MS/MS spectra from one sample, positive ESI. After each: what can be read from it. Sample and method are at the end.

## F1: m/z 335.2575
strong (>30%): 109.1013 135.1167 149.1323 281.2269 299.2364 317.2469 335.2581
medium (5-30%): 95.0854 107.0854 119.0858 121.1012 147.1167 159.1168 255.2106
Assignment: [M+H]+ of C21H34O3. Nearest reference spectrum 11-Keto-pregnanediol, C1C(O)CCC2(C)C1CCC1C3CCC(C(C)O)C3(C)CC(=O)C12; the fit is partial, so an isomer is as likely. Class: Lipids and lipid-like molecules / Steroids and steroid derivatives. Retention 310 s.
Assigned peaks: 335.2581 = C21H35O3+ (precursor); 317.2469 = C21H33O2+ (loss of H2O); 299.2364 = C21H31O+ (loss of 2 H2O); 281.2269 = C21H29+ (loss of 3 H2O); 255.2106 = C19H27+ (loss of C2H8O3); 159.1168 = C12H15+ (loss of C9H20O3); 149.1323 = C11H17+ (loss of C10H18O3); 147.1167 = C11H15+ (loss of C10H20O3); 135.1167 = C10H15+; 121.1012 = C9H13+; 119.0858 = C9H11+; 109.1013 = C8H13+; 107.0854 = C8H11+; 95.0854 = C7H11+

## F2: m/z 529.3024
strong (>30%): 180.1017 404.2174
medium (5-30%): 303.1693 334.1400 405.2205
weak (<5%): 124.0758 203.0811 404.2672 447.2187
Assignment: Unassigned. Retention 312 s.

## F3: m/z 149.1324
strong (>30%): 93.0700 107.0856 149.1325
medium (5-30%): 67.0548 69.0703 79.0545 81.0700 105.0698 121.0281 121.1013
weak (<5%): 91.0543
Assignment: The ion is C11H17+. Retention 319 s.
Assigned peaks: 149.1325 = C11H17+ (precursor); 121.1013 = C9H13+ (loss of C2H4); 107.0856 = C8H11+ (loss of C3H6); 105.0698 = C8H9+ (loss of C3H8); 93.0700 = C7H9+ (loss of C4H8); 91.0543 = C7H7+ (loss of C4H10); 81.0700 = C6H9+ (loss of C5H8); 79.0545 = C6H7+ (loss of C5H10); 69.0703 = C5H9+ (loss of C6H8); 67.0548 = C5H7+ (loss of C6H10)

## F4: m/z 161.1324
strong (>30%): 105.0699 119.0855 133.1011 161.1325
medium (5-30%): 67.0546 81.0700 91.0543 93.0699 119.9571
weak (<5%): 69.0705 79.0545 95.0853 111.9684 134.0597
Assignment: The ion is C12H17+. Retention 320 s.
Assigned peaks: 161.1325 = C12H17+ (precursor); 133.1011 = C10H13+ (loss of C2H4); 119.0855 = C9H11+ (loss of C3H6); 105.0699 = C8H9+ (loss of C4H8); 95.0853 = C7H11+ (loss of C5H6); 93.0699 = C7H9+ (loss of C5H8); 91.0543 = C7H7+ (loss of C5H10); 81.0700 = C6H9+ (loss of C6H8); 79.0545 = C6H7+ (loss of C6H10); 69.0705 = C5H9+ (loss of C7H8); 67.0546 = C5H7+ (loss of C7H10)

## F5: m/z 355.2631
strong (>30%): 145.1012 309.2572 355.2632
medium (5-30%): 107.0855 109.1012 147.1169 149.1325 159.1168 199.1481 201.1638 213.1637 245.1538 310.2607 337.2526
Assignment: The ion is C24H35O2+. Likely class: Steroids and steroid derivatives. Retention 326 s.
Assigned peaks: 355.2632 = C24H35O2+ (precursor); 337.2526 = C24H33O+ (loss of H2O); 309.2572 = C23H33+ (loss of CH2O2); 245.1538 = C16H21O2+ (loss of C8H14); 213.1637 = C16H21+ (loss of C8H14O2); 201.1638 = C15H21+ (loss of C9H14O2); 199.1481 = C15H19+ (loss of C9H16O2); 159.1168 = C12H15+ (loss of C12H20O2); 149.1325 = C11H17+; 147.1169 = C11H15+; 145.1012 = C11H13+; 109.1012 = C8H13+; 107.0855 = C8H11+

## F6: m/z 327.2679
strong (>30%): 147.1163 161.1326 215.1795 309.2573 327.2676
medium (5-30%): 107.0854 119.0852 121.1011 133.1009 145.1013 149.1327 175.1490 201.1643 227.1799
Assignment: The ion is C23H35O+. Likely class: Steroids and steroid derivatives. Retention 328 s.
Assigned peaks: 327.2676 = C23H35O+ (precursor); 309.2573 = C23H33+ (loss of H2O); 227.1799 = C17H23+ (loss of C6H12O); 215.1795 = C16H23+ (loss of C7H12O); 201.1643 = C15H21+ (loss of C8H14O); 175.1490 = C13H19+ (loss of C10H16O); 161.1326 = C12H17+ (loss of C11H18O); 149.1327 = C11H17+ (loss of C12H18O); 147.1163 = C11H15+ (loss of C12H20O); 145.1013 = C11H13+ (loss of C12H22O); 133.1009 = C10H13+ (loss of C13H22O); 121.1011 = C9H13+; 119.0852 = C9H11+; 107.0854 = C8H11+
Structure candidates for C23H34O [M+H]+, most likely first: 7% C=C1C=CCC23CCC4C(CCC5CC(O)CCC54C)C2CCC13; 6% C#CC(C)C1CCC2C3CC=C4CC(O)CCC4(C)C3CCC12C; 3% CC1CC(O)CC2CCC3=C4CCC5CCCCC5C4=CCC3C12; 84% something else

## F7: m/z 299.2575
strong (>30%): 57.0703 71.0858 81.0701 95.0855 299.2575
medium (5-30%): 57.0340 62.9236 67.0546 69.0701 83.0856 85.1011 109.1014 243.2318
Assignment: The ion is C18H35O3+. Likely class: Glycerolipids. Retention 343 s.
Assigned peaks: 299.2575 = C18H35O3+ (precursor); 243.2318 = C15H31O2+ (loss of C3H4O); 109.1014 = C8H13+ (loss of C10H22O3); 95.0855 = C7H11+; 85.1011 = C6H13+; 83.0856 = C6H11+; 81.0701 = C6H9+; 71.0858 = C5H11+; 69.0701 = C5H9+; 67.0546 = C5H7+; 57.0703 = C4H9+; 57.0340 = C3H5O+

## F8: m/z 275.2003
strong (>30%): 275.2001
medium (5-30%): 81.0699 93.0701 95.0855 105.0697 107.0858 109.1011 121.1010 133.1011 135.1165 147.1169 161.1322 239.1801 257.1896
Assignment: The ion is C18H27O2+. Likely class: Fatty Acyls. Retention 345 s.
Assigned peaks: 275.2001 = C18H27O2+ (precursor); 257.1896 = C18H25O+ (loss of H2O); 239.1801 = C18H23+ (loss of 2 H2O); 161.1322 = C12H17+ (loss of C6H10O2); 147.1169 = C11H15+ (loss of C7H12O2); 135.1165 = C10H15+ (loss of C8H12O2); 133.1011 = C10H13+ (loss of C8H14O2); 121.1010 = C9H13+ (loss of C9H14O2); 109.1011 = C8H13+ (loss of C10H14O2); 107.0858 = C8H11+ (loss of C10H16O2); 105.0697 = C8H9+ (loss of C10H18O2); 95.0855 = C7H11+ (loss of C11H16O2); 93.0701 = C7H9+ (loss of C11H18O2); 81.0699 = C6H9+ (loss of C12H18O2)

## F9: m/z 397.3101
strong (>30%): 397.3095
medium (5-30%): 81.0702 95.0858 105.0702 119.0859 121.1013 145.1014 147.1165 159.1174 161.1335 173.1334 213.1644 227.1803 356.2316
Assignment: The ion is C27H41O2+. Likely class: Steroids and steroid derivatives. Retention 349 s.
Assigned peaks: 397.3095 = C27H41O2+ (precursor); 227.1803 = C17H23+ (loss of C10H18O2); 213.1644 = C16H21+ (loss of C11H20O2); 173.1334 = C13H17+; 161.1335 = C12H17+; 159.1174 = C12H15+; 147.1165 = C11H15+; 145.1014 = C11H13+; 121.1013 = C9H13+; 119.0859 = C9H11+; 105.0702 = C8H9+; 95.0858 = C7H11+; 81.0702 = C6H9+
Structure candidates, most likely first: 10% Calcitetrol, C=C1C(=CC=C2CCCC3(C)C2CCC3C(C)CCC(O)C(C)(C)O)CC(O)CC1O as [M+H-2H2O]+; 5% CC(CCc1ccoc1)C1CCC2C3CC=C4CC(O)CCC4(C)C3CCC12C as [M+H]+; 4% C=C(C)CCC1=C(C)C2C(CC3C4CC=C5CC(O)CCC5(C)C4CCC32C)O1 as [M+H]+; 4% CC(=O)C12C3CCCCC3C1CC1C3CCC4CC(=O)CCC4(C)C3CCC12C as [M+H]+; 3% C#CC(CCC1(O)CC1)C1CCC2C3CC=C4CC(O)CCC4(C)C3CCC12C as [M+H]+; 74% something else

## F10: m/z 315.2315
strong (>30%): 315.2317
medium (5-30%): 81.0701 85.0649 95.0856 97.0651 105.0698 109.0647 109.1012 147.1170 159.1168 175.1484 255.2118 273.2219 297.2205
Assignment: The ion is C21H31O2+. Likely class: Steroids and steroid derivatives. Retention 355 s.
Assigned peaks: 315.2317 = C21H31O2+ (precursor); 297.2205 = C21H29O+ (loss of H2O); 273.2219 = C19H29O+ (loss of C2H2O); 175.1484 = C13H19+ (loss of C8H12O2); 159.1168 = C12H15+ (loss of C9H16O2); 147.1170 = C11H15+ (loss of C10H16O2); 109.1012 = C8H13+; 109.0647 = C7H9O+; 105.0698 = C8H9+; 97.0651 = C6H9O+; 95.0856 = C7H11+; 85.0649 = C5H9O+; 81.0701 = C6H9+
Structure candidates, most likely first: 37% 5beta-pregn-11-ene-3,20-dione, CC(=O)C1CCC2C3CCC4CC(=O)CCC4(C)C3C=CC12C as [M+H]+; 4% 5beta-dihydrodeoxycorticosterone, CC12CCC(=O)CC1CCC1C2CCC2(C)C(C(=O)CO)CCC12 as [M+H-H2O]+; 59% something else

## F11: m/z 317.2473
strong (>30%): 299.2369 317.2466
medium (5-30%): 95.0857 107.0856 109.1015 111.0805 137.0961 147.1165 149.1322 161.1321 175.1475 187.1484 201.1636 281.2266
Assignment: The ion is C21H33O2+. Likely class: Steroids and steroid derivatives. Retention 367 s.
Assigned peaks: 317.2466 = C21H33O2+ (precursor); 299.2369 = C21H31O+ (loss of H2O); 281.2266 = C21H29+ (loss of 2 H2O); 201.1636 = C15H21+ (loss of C6H12O2); 187.1484 = C14H19+ (loss of C7H14O2); 175.1475 = C13H19+ (loss of C8H14O2); 161.1321 = C12H17+ (loss of C9H16O2); 149.1322 = C11H17+ (loss of C10H16O2); 147.1165 = C11H15+ (loss of C10H18O2); 137.0961 = C9H13O+ (loss of C12H20O); 111.0805 = C7H11O+; 109.1015 = C8H13+; 107.0856 = C8H11+; 95.0857 = C7H11+

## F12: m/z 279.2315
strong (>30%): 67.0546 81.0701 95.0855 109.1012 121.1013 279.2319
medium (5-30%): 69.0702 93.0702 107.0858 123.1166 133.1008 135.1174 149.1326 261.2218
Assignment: The ion is C18H31O2+. Likely class: Fatty Acyls. Retention 372 s.
Assigned peaks: 279.2319 = C18H31O2+ (precursor); 261.2218 = C18H29O+ (loss of H2O); 149.1326 = C11H17+ (loss of C7H14O2); 135.1174 = C10H15+ (loss of C8H16O2); 133.1008 = C10H13+ (loss of C8H18O2); 123.1166 = C9H15+ (loss of C9H16O2); 121.1013 = C9H13+ (loss of C9H18O2); 109.1012 = C8H13+ (loss of C10H18O2); 107.0858 = C8H11+ (loss of C10H20O2); 95.0855 = C7H11+ (loss of C11H20O2); 93.0702 = C7H9+ (loss of C11H22O2); 81.0701 = C6H9+ (loss of C12H22O2); 69.0702 = C5H9+; 67.0546 = C5H7+

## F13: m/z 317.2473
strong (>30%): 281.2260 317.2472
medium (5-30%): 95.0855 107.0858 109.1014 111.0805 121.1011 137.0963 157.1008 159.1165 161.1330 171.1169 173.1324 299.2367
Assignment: Likely formula C21H32O2 ([M+H]+, ion C21H33O2+). Likely class: Steroids and steroid derivatives. Retention 380 s.
Assigned peaks: 317.2472 = C21H33O2+ (precursor); 299.2367 = C21H31O+ (loss of H2O); 281.2260 = C21H29+ (loss of 2 H2O); 173.1324 = C13H17+ (loss of C8H16O2); 171.1169 = C13H15+ (loss of C8H18O2); 161.1330 = C12H17+ (loss of C9H16O2); 159.1165 = C12H15+ (loss of C9H18O2); 157.1008 = C12H13+ (loss of C9H20O2); 137.0963 = C9H13O+ (loss of C12H20O); 121.1011 = C9H13+ (loss of C12H20O2); 111.0805 = C7H11O+; 109.1014 = C8H13+; 107.0858 = C8H11+; 95.0855 = C7H11+
Structure candidates for C21H32O2 [M+H]+, most likely first: 35% 5beta-pregnan-3,20-dione, CC(=O)C1CCC2C3CCC4CC(=O)CCC4(C)C3CCC12C; 11% CC1=C2CC(O)CCC2(C)C2CCC3(C)C(=O)C(C)CC3C2C1; 5% CC1=C2CCC3C(CCC4(C)C3CCC4(C)O)C2(C)CCC1=O; 4% Aglawone, CC=C1C(=O)CC2C3CCC4CC(O)CCC4(C)C3CCC12C; 4% CC(=O)C1(C)CCC2C3CCC4CC(O)CCC45C(CC21C)C35; 41% something else

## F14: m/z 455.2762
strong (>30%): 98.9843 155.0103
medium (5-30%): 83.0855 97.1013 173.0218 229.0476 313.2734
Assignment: Likely formula C21H43O8P ([M+H]+, ion C21H44O8P+). Likely class: Glycerophospholipids. Retention 381 s.
Assigned peaks: 313.2734 = C19H37O3+ (loss of C2H7O5P); 229.0476 = C6H14O7P+; 173.0218 = C3H10O6P+; 155.0103 = C3H8O5P+; 98.9843 = H4O4P+; 97.1013 = C7H13+; 83.0855 = C6H11+

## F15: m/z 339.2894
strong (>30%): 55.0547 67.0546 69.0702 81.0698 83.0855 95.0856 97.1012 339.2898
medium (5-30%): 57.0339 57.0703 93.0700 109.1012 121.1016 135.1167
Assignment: Likely formula C21H40O4 ([M+H-H2O]+, ion C21H39O3+). Likely class: Glycerolipids. Retention 387 s.
Assigned peaks: 339.2898 = C21H39O3+ (precursor); 135.1167 = C10H15+; 121.1016 = C9H13+; 109.1012 = C8H13+; 97.1012 = C7H13+; 95.0856 = C7H11+; 93.0700 = C7H9+; 83.0855 = C6H11+; 81.0698 = C6H9+; 69.0702 = C5H9+; 67.0546 = C5H7+; 57.0703 = C4H9+; 57.0339 = C3H5O+; 55.0547 = C4H7+

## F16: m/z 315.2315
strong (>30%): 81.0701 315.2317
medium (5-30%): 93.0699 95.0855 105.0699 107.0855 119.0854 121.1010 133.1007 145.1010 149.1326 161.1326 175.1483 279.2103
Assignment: The ion is C21H31O2+. Likely class: Steroids and steroid derivatives. Retention 388 s.
Assigned peaks: 315.2317 = C21H31O2+ (precursor); 279.2103 = C21H27+ (loss of 2 H2O); 175.1483 = C13H19+ (loss of C8H12O2); 161.1326 = C12H17+ (loss of C9H14O2); 149.1326 = C11H17+ (loss of C10H14O2); 145.1010 = C11H13+ (loss of C10H18O2); 133.1007 = C10H13+ (loss of C11H18O2); 121.1010 = C9H13+ (loss of C12H18O2); 119.0854 = C9H11+ (loss of C12H20O2); 107.0855 = C8H11+; 105.0699 = C8H9+; 95.0855 = C7H11+; 93.0699 = C7H9+; 81.0701 = C6H9+

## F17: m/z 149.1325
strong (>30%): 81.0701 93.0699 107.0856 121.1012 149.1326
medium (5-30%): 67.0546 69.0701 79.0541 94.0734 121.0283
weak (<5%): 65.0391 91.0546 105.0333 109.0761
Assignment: The ion is C11H17+. Retention 398 s.
Assigned peaks: 149.1326 = C11H17+ (precursor); 121.1012 = C9H13+ (loss of C2H4); 107.0856 = C8H11+ (loss of C3H6); 93.0699 = C7H9+ (loss of C4H8); 91.0546 = C7H7+ (loss of C4H10); 81.0701 = C6H9+ (loss of C5H8); 79.0541 = C6H7+ (loss of C5H10); 69.0701 = C5H9+ (loss of C6H8); 67.0546 = C5H7+ (loss of C6H10); 65.0391 = C5H5+ (loss of C6H12)

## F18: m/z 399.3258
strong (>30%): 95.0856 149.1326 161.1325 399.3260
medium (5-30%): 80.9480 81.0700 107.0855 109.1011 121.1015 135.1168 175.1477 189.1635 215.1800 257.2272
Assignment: Likely formula C27H46O4 ([M+H-2H2O]+, ion C27H43O2+). Likely class: Steroids and steroid derivatives. Retention 398 s.
Assigned peaks: 399.3260 = C27H43O2+ (precursor); 257.2272 = C19H29+ (loss of C8H14O2); 215.1800 = C16H23+ (loss of C11H20O2); 189.1635 = C14H21+; 175.1477 = C13H19+; 161.1325 = C12H17+; 149.1326 = C11H17+; 135.1168 = C10H15+; 121.1015 = C9H13+; 109.1011 = C8H13+; 107.0855 = C8H11+; 95.0856 = C7H11+; 81.0700 = C6H9+
Structure candidates, most likely first: 20% 3beta,7beta-Dihydroxy-5beta-cholestan-26-oic acid, CC(CCCC(C)C1CCC2C3C(O)CC4CC(O)CCC4(C)C3CCC12C)C(=O)O as [M+H-2H2O]+; 20% 3-hydroxy-5-cholestenoic acid, CC(CCCC(C)C1CCC2C3CC=C4CC(O)CCC4(C)C3CCC12C)C(=O)O as [M+H-H2O]+; 60% something else

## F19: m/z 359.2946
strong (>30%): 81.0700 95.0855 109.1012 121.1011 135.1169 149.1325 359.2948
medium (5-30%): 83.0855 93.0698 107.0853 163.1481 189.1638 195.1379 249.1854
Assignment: Level 2: Lithocholic acid | C24H40O3 | [M+H-H2O]+ | CC(CCC(=O)O)C1CCC2C3CCC4CC(O)CCC4(C)C3CCC12C. Belongs to Lipids and lipid-like molecules / Steroids and steroid derivatives. Retention 407 s.
Assigned peaks: 359.2948 = C24H39O2+ (precursor); 249.1854 = C16H25O2+ (loss of C8H14); 195.1379 = C12H19O2+ (loss of C12H20); 189.1638 = C14H21+ (loss of C10H18O2); 163.1481 = C12H19+ (loss of C12H20O2); 149.1325 = C11H17+; 135.1169 = C10H15+; 121.1011 = C9H13+; 109.1012 = C8H13+; 107.0853 = C8H11+; 95.0855 = C7H11+; 93.0698 = C7H9+; 83.0855 = C6H11+; 81.0700 = C6H9+

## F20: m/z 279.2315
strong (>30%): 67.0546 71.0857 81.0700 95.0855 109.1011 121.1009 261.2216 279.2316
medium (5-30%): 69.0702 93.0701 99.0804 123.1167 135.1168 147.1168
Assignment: The ion is C18H31O2+. Likely class: Fatty Acyls. Possibly formed in the source. Retention 410 s.
Assigned peaks: 279.2316 = C18H31O2+ (precursor); 261.2216 = C18H29O+ (loss of H2O); 147.1168 = C11H15+ (loss of C7H16O2); 135.1168 = C10H15+ (loss of C8H16O2); 123.1167 = C9H15+ (loss of C9H16O2); 121.1009 = C9H13+ (loss of C9H18O2); 109.1011 = C8H13+ (loss of C10H18O2); 99.0804 = C6H11O+ (loss of C12H20O); 95.0855 = C7H11+ (loss of C11H20O2); 93.0701 = C7H9+ (loss of C11H22O2); 81.0700 = C6H9+ (loss of C12H22O2); 71.0857 = C5H11+; 69.0702 = C5H9+; 67.0546 = C5H7+

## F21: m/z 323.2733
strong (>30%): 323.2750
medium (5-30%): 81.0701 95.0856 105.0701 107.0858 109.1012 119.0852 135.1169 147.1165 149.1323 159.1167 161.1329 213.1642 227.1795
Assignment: The ion is C24H35+. Retention 411 s.
Assigned peaks: 323.2750 = C24H35+ (precursor); 227.1795 = C17H23+ (loss of C7H12); 213.1642 = C16H21+ (loss of C8H14); 161.1329 = C12H17+ (loss of C12H18); 159.1167 = C12H15+ (loss of C12H20); 149.1323 = C11H17+ (loss of C13H18); 147.1165 = C11H15+ (loss of C13H20); 135.1169 = C10H15+ (loss of C14H20); 119.0852 = C9H11+; 109.1012 = C8H13+; 107.0858 = C8H11+; 105.0701 = C8H9+; 95.0856 = C7H11+; 81.0701 = C6H9+

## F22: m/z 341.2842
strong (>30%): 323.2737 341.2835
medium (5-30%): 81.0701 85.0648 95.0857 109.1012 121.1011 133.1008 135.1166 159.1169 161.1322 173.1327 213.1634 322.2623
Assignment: The ion is C24H37O+. Likely class: Steroids and steroid derivatives. Retention 412 s.
Assigned peaks: 341.2835 = C24H37O+ (precursor); 323.2737 = C24H35+ (loss of H2O); 213.1634 = C16H21+ (loss of C8H16O); 173.1327 = C13H17+ (loss of C11H20O); 161.1322 = C12H17+ (loss of C12H20O); 159.1169 = C12H15+ (loss of C12H22O); 135.1166 = C10H15+; 133.1008 = C10H13+; 121.1011 = C9H13+; 109.1012 = C8H13+; 95.0857 = C7H11+; 85.0648 = C5H9O+; 81.0701 = C6H9+

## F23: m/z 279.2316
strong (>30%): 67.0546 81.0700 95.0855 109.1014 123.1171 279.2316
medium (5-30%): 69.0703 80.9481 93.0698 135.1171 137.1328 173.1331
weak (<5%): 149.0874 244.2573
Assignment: The ion is C18H31O2+. Likely class: Fatty Acyls. Retention 446 s.
Assigned peaks: 279.2316 = C18H31O2+ (precursor); 137.1328 = C10H17+ (loss of C8H14O2); 135.1171 = C10H15+ (loss of C8H16O2); 123.1171 = C9H15+ (loss of C9H16O2); 109.1014 = C8H13+ (loss of C10H18O2); 95.0855 = C7H11+ (loss of C11H20O2); 93.0698 = C7H9+ (loss of C11H22O2); 81.0700 = C6H9+ (loss of C12H22O2); 69.0703 = C5H9+; 67.0546 = C5H7+

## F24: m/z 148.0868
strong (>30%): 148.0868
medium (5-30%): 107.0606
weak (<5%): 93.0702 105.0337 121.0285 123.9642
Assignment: The ion is C8H10N3+. Retention 462 s.
Assigned peaks: 148.0868 = C8H10N3+ (precursor); 107.0606 = C6H7N2+ (loss of C2H3N); 93.0702 = C7H9+ (loss of CHN3)

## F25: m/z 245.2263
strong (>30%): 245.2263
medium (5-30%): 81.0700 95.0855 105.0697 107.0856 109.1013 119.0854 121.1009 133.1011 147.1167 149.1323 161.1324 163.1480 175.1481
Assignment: The ion is C18H29+. Retention 471 s.
Assigned peaks: 245.2263 = C18H29+ (precursor); 175.1481 = C13H19+ (loss of C5H10); 163.1480 = C12H19+ (loss of C6H10); 161.1324 = C12H17+ (loss of C6H12); 149.1323 = C11H17+ (loss of C7H12); 147.1167 = C11H15+ (loss of C7H14); 133.1011 = C10H13+ (loss of C8H16); 121.1009 = C9H13+ (loss of C9H16); 119.0854 = C9H11+ (loss of C9H18); 109.1013 = C8H13+ (loss of C10H16); 107.0856 = C8H11+ (loss of C10H18); 105.0697 = C8H9+ (loss of C10H20); 95.0855 = C7H11+ (loss of C11H18); 81.0700 = C6H9+ (loss of C12H20)

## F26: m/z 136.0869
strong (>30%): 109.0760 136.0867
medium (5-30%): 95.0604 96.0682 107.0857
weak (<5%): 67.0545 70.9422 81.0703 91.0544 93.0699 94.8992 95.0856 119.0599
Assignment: The ion is C7H10N3+. Retention 507 s.
Assigned peaks: 136.0867 = C7H10N3+ (precursor); 119.0599 = C7H7N2+ (loss of NH3); 109.0760 = C6H9N2+ (loss of HCN); 95.0604 = C5H7N2+ (loss of C2H3N); 81.0703 = C6H9+ (loss of CHN3); 67.0545 = C5H7+ (loss of C2H3N3)

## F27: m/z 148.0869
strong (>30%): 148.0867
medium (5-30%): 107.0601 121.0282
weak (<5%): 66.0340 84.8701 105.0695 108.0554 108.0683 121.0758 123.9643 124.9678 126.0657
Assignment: The ion is C8H10N3+. Retention 539 s.
Assigned peaks: 148.0867 = C8H10N3+ (precursor); 121.0758 = C7H9N2+ (loss of HCN); 108.0683 = C6H8N2+•; 108.0554 = C5H6N3+ (loss of C3H4); 107.0601 = C6H7N2+ (loss of C2H3N); 66.0340 = C4H4N+ (loss of C4H6N2)

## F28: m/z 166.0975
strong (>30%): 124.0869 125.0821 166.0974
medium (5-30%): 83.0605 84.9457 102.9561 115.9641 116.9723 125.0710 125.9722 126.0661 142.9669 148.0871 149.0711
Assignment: Likely formula C8H11N3O ([M+H]+, ion C8H12N3O+). Retention 553 s.
Assigned peaks: 166.0974 = C8H12N3O+ (precursor); 149.0711 = C8H9N2O+ (loss of NH3); 148.0871 = C8H10N3+ (loss of H2O); 126.0661 = C5H8N3O+ (loss of C3H4); 125.0710 = C6H9N2O+ (loss of C2H3N); 124.0869 = C6H10N3+ (loss of C2H2O); 83.0605 = C4H7N2+ (loss of C4H5NO)

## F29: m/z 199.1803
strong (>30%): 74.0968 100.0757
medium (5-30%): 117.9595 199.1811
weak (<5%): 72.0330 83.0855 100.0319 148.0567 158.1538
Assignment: Likely formula C11H22N2O ([M+H]+, ion C11H23N2O+). Likely class: Organic carbonic acids and derivatives. Retention 562 s.
Assigned peaks: 199.1811 = C11H23N2O+ (precursor); 158.1538 = C9H20NO+ (loss of C2H3N); 100.0757 = C5H10NO+ (loss of C6H13N); 83.0855 = C6H11+ (loss of C5H12N2O); 74.0968 = C4H12N+ (loss of C7H11NO)
Structure candidates for C11H22N2O [M+H]+, most likely first: 35% 3-cyclohexyl-1,1-diethylurea, CCN(CC)C(=O)NC1CCCCC1; 65% something else

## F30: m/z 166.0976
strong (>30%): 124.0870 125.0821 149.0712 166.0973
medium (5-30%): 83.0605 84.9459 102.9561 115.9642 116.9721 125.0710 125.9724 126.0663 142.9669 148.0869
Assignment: Likely formula C8H11N3O ([M+H]+, ion C8H12N3O+). Retention 563 s.
Assigned peaks: 166.0973 = C8H12N3O+ (precursor); 149.0712 = C8H9N2O+ (loss of NH3); 148.0869 = C8H10N3+ (loss of H2O); 126.0663 = C5H8N3O+ (loss of C3H4); 125.0710 = C6H9N2O+ (loss of C2H3N); 124.0870 = C6H10N3+ (loss of C2H2O); 83.0605 = C4H7N2+ (loss of C4H5NO)

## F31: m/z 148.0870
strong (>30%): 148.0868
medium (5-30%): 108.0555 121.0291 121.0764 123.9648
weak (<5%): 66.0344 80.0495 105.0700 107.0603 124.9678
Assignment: The ion is C8H10N3+. Retention 564 s.
Assigned peaks: 148.0868 = C8H10N3+ (precursor); 121.0764 = C7H9N2+ (loss of HCN); 108.0555 = C5H6N3+ (loss of C3H4); 107.0603 = C6H7N2+ (loss of C2H3N); 80.0495 = C5H6N+ (loss of C3H4N2); 66.0344 = C4H4N+ (loss of C4H6N2)

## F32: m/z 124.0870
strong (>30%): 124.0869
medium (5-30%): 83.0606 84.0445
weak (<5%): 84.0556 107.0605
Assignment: The ion is C6H10N3+. Likely class: Diazines. Retention 564 s.
Assigned peaks: 124.0869 = C6H10N3+ (precursor); 107.0605 = C6H7N2+ (loss of NH3); 84.0556 = C3H6N3+ (loss of C3H4); 83.0606 = C4H7N2+ (loss of C2H3N)

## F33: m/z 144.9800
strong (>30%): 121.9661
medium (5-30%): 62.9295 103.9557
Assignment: Unassigned. Retention 654 s.

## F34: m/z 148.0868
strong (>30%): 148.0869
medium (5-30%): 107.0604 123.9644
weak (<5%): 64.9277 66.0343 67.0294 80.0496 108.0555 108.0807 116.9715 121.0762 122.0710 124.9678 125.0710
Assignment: The ion is C8H10N3+. Retention 711 s.
Assigned peaks: 148.0869 = C8H10N3+ (precursor); 122.0710 = C6H8N3+ (loss of C2H2); 121.0762 = C7H9N2+ (loss of HCN); 108.0807 = C7H10N+ (loss of CN2); 108.0555 = C5H6N3+ (loss of C3H4); 107.0604 = C6H7N2+ (loss of C2H3N); 80.0496 = C5H6N+ (loss of C3H4N2); 67.0294 = C3H3N2+ (loss of C5H7N); 66.0343 = C4H4N+ (loss of C4H6N2)

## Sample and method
Sample origin: Rattus
Instrument: Q Exactive
Preparation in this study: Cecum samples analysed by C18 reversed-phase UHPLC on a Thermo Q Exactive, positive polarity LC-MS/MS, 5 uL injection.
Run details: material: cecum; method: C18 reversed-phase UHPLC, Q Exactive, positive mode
Title: SEED - Rat Cecum
Tags: SEED, CMI, rat, cecum
